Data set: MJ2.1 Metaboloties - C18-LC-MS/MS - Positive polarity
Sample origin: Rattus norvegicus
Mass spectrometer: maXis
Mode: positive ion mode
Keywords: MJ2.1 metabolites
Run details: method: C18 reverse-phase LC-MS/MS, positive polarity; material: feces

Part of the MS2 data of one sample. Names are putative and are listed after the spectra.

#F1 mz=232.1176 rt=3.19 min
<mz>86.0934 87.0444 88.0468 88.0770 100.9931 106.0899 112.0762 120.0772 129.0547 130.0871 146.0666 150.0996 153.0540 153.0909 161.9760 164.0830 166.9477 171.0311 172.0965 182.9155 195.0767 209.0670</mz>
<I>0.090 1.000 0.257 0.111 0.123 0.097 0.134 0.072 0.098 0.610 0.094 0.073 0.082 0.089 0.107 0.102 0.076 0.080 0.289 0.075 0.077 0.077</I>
<assignment>"" "C4H7O2+" "" "" "" "" "C6H10NO+" "" "C6H9O3+" "C6H12NO2+" "" "" "C8H9O3+ (C2H9NO2 lost)" "C9H13O2+ (CH5NO3 lost)" "" "" "" "" "C8H14NO3+ (C2H4O2 lost)" "" "" ""</assignment>
#F2 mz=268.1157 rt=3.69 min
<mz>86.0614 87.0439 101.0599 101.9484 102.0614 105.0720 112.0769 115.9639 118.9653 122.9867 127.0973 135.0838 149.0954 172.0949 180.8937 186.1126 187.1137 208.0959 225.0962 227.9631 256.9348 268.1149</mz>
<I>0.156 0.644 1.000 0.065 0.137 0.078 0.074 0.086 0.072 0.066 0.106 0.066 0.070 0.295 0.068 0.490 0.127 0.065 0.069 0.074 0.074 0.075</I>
<assignment>"" "C4H7O2+" "C5H9O2+" "" "" "" "" "" "" "" "" "" "C10H13O+" "C6H15NNaO3+ (C5H4O2 lost)" "" "C9H16NO3+ (C2H3NaO2 lost)" "" "C11H14NO3+ (H5NaO2 lost)" "" "" "" "precursor"</assignment>
#F3 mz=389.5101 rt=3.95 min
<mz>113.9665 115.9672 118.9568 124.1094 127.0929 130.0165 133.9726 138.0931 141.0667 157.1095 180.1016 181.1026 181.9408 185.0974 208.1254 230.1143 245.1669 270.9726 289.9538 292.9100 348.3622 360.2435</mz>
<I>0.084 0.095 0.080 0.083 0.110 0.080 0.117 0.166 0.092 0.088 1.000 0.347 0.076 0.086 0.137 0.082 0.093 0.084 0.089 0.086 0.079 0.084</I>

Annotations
F1 (232.1176): The ion is C10H18NO5+.
Chance of each structure for C10H17NO5 [M+H]+: 2-[acetyl(2-acetyloxyethyl)amino]ethyl acetate, CC(=O)OCCN(CCOC(C)=O)C(C)=O, p=0.40; other, p=0.60
F2 (268.1157): The ion is C11H19NNaO5+. Another ion of the same compound would help confirm this.
F3 (389.5101): Unassigned.
